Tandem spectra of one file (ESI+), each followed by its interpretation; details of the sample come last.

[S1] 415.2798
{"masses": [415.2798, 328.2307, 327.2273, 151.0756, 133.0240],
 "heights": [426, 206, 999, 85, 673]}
Not annotated. Retention 426 s.

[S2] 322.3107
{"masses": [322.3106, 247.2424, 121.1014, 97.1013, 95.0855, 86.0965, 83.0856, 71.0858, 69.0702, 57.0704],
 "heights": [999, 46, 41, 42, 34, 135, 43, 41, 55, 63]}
Peaks explained: 86.0965 C5H12N+, 57.0704 C4H9+. Likely formula C21H39NO ([M+H]+, ion C21H40NO+). Retention 446 s.

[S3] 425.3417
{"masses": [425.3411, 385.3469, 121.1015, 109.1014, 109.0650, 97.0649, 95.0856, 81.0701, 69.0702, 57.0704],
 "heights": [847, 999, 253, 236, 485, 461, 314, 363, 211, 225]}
Likely formula C29H44O2 ([M+H]+, ion C29H45O2+). Class: Steroids and steroid derivatives. Retention 437 s.

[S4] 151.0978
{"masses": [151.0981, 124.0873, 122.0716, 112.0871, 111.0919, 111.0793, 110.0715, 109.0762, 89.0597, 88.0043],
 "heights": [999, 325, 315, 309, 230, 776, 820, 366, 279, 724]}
Assigned ions: 124.0873 C6H10N3+, 122.0716 C6H8N3+, 112.0871 C5H10N3+, 111.0919 C6H11N2+, 110.0715 C5H8N3+, 109.0762 C6H9N2+. Ion formula C7H11N4+; adduct and structure open. Retention 409 s.

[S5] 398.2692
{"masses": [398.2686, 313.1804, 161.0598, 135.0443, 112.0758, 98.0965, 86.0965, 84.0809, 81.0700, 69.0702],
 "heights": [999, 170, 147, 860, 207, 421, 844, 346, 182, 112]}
Assigned ions: 135.0443 C8H7O2+, 112.0758 C6H10NO+, 98.0965 C6H12N+, 86.0965 C5H12N+, 84.0809 C5H10N+, 81.0700 C6H9+. Likely formula C25H35NO3 ([M+H]+, ion C25H36NO3+). Class: Benzodioxoles. Retention 394 s.
Candidates for C25H35NO3 [M+H]+, with the chance of each: 0.48 O=C(C=CCCCCCCCCC=Cc1ccc2c(c1)OCO2)N1CCCCC1; 0.52 none of these

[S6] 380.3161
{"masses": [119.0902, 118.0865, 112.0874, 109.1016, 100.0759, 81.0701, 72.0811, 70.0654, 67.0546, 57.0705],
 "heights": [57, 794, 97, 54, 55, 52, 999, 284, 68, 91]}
Likely formula C23H41NO3 ([M+H]+, ion C23H42NO3+). Class: Carboxylic acids and derivatives. Retention 388 s.

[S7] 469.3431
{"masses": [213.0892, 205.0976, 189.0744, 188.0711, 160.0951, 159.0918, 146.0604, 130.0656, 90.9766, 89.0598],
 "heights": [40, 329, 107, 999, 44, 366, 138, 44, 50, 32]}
Fragment formulas: 188.0711 C11H10NO2+, 159.0918 C10H11N2+. Ion formula C29H45N2O3+; adduct and structure open. Class: Carboxylic acids and derivatives. Retention 406 s.

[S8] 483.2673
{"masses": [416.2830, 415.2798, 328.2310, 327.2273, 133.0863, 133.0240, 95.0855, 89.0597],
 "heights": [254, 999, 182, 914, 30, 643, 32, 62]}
No confident match or formula. Retention 427 s.

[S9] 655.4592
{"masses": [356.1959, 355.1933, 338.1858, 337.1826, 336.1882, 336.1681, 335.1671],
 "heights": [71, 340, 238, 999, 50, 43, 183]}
Not annotated. Retention 359 s.

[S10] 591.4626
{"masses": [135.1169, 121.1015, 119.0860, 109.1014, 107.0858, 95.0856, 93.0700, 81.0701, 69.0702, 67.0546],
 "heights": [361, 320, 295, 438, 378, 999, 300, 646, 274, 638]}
Ion formula C36H63O6+; adduct and structure open. Retention 406 s.

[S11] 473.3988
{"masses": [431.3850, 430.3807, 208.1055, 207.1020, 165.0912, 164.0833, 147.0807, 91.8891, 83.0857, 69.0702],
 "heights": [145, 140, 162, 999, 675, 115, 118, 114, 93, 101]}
Assigned ions: 207.1020 C12H15O3+, 165.0912 C10H13O2+. [M+H]+, C31H52O3, CC(=O)Oc1c(C)c(C)c2c(c1C)CCC(C)(CCCC(C)CCCC(C)CCCC(C)C)O2, alpha-TOCHOPHERYL ACETATE [level 2] Chain, branch and double-bond positions are not determined. Belongs to Lipids and lipid-like molecules > Prenol lipids. Retention 478 s.

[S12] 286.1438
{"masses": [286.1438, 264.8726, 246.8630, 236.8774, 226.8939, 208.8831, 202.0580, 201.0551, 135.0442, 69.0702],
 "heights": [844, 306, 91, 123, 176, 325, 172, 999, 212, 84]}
Peaks explained: 201.0551 C12H9O3+, 135.0442 C8H7O2+, 69.0702 C5H9+. Ion formula C17H20NO3+; adduct and structure open. Class: Benzodioxoles. Retention 529 s.

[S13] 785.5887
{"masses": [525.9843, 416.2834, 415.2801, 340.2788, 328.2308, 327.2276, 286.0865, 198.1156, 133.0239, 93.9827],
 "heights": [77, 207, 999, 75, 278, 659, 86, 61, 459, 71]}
Unassigned. Retention 427 s.

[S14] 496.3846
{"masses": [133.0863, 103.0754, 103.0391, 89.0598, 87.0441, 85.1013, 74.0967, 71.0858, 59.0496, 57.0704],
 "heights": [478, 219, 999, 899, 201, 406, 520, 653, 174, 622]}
Ion formula C25H54NO8+; adduct and structure open. Retention 368 s.

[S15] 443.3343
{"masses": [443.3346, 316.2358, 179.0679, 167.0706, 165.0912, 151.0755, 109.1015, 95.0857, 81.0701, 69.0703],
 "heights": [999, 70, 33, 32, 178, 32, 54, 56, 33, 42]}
Likely formula C23H48O6 ([M+Na]+, ion C23H48NaO6+). Class: Organooxygen compounds. This ion alone may not settle the call. Retention 380 s.

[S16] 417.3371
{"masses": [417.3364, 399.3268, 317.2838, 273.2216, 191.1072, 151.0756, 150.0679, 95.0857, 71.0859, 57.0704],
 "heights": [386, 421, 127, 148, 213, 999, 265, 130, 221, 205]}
Tentative composition C27H45O3+. Retention 432 s.

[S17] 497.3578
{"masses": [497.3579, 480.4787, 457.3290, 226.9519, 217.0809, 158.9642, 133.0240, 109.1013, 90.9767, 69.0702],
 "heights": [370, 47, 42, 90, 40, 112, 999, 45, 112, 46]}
Unknown. Retention 421 s.

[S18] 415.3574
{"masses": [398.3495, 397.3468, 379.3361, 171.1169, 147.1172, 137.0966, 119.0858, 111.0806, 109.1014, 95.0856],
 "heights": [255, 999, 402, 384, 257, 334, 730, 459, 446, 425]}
Ion formula C28H47O2+; adduct and structure open. Class: Steroids and steroid derivatives. Retention 440 s.

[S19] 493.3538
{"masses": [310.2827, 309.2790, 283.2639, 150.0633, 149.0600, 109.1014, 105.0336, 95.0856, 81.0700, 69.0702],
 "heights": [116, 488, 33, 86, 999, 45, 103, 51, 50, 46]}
Likely formula C29H48O6 ([M+H]+, ion C29H49O6+). Retention 422 s.
Candidates for C29H48O6 [M+H]+, with the chance of each: 0.20 CCCCCCC(O)CCCCCCCCCCC(=O)OCCOCCOC(=O)c1ccccc1 (in silico); 0.80 none of these

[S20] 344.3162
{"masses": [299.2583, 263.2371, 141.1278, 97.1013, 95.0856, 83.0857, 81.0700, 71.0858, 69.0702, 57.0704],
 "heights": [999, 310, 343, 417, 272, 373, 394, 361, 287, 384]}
Main product ions: 299.2583 C18H35O3+, 97.1013 C7H13+. Ion formula C20H42NO3+; adduct and structure open. Retention 424 s.

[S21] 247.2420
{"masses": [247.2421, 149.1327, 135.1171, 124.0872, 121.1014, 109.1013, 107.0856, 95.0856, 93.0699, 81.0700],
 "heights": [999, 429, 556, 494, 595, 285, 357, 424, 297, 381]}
Main product ions: 149.1327 C11H17+, 135.1171 C10H15+, 121.1014 C9H13+. Ion formula C18H31+; adduct and structure open. Retention 355 s.

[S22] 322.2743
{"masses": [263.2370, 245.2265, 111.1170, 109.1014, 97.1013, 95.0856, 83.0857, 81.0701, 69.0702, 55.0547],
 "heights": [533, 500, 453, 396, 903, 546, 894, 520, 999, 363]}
Assigned ions: 263.2370 C18H31O+, 97.1013 C7H13+, 95.0856 C7H11+, 83.0857 C6H11+, 81.0701 C6H9+, 69.0702 C5H9+. Ion formula C20H36NO2+; adduct and structure open. Retention 400 s.

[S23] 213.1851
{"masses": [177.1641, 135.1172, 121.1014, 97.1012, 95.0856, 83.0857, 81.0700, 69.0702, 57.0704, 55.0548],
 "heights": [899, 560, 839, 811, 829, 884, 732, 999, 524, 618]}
Fragments: 177.1641 C13H21+, 69.0702 C5H9+. Ion formula C13H25O2+; adduct and structure open. Retention 360 s.
Candidates, with the chance of each: 0.04 13-Hydroxytridecanoic acid, O=C(O)CCCCCCCCCCCCO as [M+H-H2O]+; 0.04 delta-Tridecalactone, CCCCCCCCC1CCCC(=O)O1 as [M+H]+; 0.03 8-hydroxytridecanoic acid, CCCCCC(O)CCCCCCC(=O)O as [M+H-H2O]+; 0.89 none of these

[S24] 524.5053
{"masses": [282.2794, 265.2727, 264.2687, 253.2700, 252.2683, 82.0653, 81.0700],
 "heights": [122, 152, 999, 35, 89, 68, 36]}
Assigned ions: 282.2794 C18H36NO+, 264.2687 C18H34N+, 252.2683 C17H34N+, 82.0653 C5H8N+. Head-group and chain ions give ceramide: Cer 18:1;O2/15:0, C33H65NO3, [M+H]+. Retention 455 s.

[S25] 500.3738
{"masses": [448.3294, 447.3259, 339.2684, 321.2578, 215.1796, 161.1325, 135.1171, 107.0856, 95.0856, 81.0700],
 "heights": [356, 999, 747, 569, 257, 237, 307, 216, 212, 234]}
Assigned ions: 447.3259 C31H43O2+, 339.2684 C24H35O+, 321.2578 C24H33+, 135.1171 C10H15+. Likely formula C31H46O4 ([M+NH4]+, ion C31H50NO4+). Class: Steroids and steroid derivatives. Retention 399 s.

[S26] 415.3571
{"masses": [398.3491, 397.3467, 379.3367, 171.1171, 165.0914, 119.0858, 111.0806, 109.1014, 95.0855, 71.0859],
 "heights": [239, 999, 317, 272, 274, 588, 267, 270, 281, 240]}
Main product ions: 397.3467 C28H45O+, 379.3367 C28H43+, 171.1171 C13H15+, 165.0914 C10H13O2+, 119.0858 C9H11+, 95.0855 C7H11+. Ion formula C28H47O2+; adduct and structure open. Class: Steroids and steroid derivatives. Retention 374 s.

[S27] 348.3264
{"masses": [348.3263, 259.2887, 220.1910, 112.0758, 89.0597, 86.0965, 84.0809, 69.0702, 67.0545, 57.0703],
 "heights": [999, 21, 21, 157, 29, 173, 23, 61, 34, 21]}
Fragments: 112.0758 C6H10NO+, 86.0965 C5H12N+, 69.0702 C5H9+, 67.0545 C5H7+. Ion formula C23H42NO+; adduct and structure open. Retention 449 s.

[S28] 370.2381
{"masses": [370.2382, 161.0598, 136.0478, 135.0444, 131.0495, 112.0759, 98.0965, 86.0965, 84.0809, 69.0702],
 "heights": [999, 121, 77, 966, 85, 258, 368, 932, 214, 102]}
Level 3: related to the [M+H]+ ion of Piperolein B, O=C(CCCCCCC=Cc1ccc2c(c1)OCO2)N1CCCCC1, with +C2H2 (+26.0157 Da). That gives C23H31NO3 ([M+H]+). Treat the relationship as a lead only. Retention 363 s.

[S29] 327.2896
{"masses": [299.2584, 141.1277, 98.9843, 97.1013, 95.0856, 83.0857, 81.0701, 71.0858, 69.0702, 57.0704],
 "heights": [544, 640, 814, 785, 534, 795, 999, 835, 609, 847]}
Main product ions: 83.0857 C6H11+, 81.0701 C6H9+, 71.0858 C5H11+, 57.0704 C4H9+. Likely formula C20H38O3 ([M+H]+, ion C20H39O3+). Retention 423 s.
Candidates for C20H38O3 [M+H]+, with the chance of each: 0.24 ethyl 10-oxooctadecanoate, CCCCCCCCC(=O)CCCCCCCCC(=O)OCC; 0.76 none of these

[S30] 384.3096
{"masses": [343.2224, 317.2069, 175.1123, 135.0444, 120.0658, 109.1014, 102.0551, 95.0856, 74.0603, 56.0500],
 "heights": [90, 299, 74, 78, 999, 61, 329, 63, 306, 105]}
Peaks explained: 120.0658 C4H10NO3+, 102.0551 C4H8NO2+, 74.0603 C3H8NO+. Ion formula C22H42NO4+; adduct and structure open. Retention 378 s.

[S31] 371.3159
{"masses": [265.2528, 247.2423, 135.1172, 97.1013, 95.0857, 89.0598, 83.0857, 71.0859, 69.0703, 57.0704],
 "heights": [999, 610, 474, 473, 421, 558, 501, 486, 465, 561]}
Fragments: 265.2528 C18H33O+, 83.0857 C6H11+, 57.0704 C4H9+. Level 3: related to the [M+H]+ ion of Methyl 12-hydroxyoctadecanoate, CCCCCCC(O)CCCCCCCCCCC(=O)OC, with +C3H4O (+56.0262 Da). Ion C22H43O4+, neutral C22H42O4. The link is tentative. Retention 425 s.

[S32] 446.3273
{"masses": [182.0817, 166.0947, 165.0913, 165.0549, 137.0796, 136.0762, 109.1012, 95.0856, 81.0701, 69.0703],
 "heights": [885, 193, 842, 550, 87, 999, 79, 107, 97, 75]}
Characteristic ions: 136.0762 tyrosine immonium. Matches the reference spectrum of FA 18:1 amide of tyrosine: C27H43NO4, ion [M+H]+. The chain is known only by its carbons and double bonds. Retention 383 s.

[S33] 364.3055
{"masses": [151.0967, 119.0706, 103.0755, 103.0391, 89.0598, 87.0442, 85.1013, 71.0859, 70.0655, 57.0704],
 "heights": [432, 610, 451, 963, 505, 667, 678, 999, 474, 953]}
Assigned ions: 103.0391 C4H7O3+, 71.0859 C5H11+, 57.0704 C4H9+. Ion formula C19H42NO5+; adduct and structure open. Retention 371 s.

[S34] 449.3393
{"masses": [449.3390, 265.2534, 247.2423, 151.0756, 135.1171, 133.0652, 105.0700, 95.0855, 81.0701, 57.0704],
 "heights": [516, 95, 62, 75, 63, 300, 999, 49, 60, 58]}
Likely formula C29H46O2 ([M+Na]+, ion C29H46NaO2+). This ion alone may not settle the call. Retention 432 s.

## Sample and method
Species: Homo sapiens
MS platform: Q Exactive
Study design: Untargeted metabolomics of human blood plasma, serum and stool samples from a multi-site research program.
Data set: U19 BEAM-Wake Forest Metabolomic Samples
Keywords: Serum, Plasma, Fecal
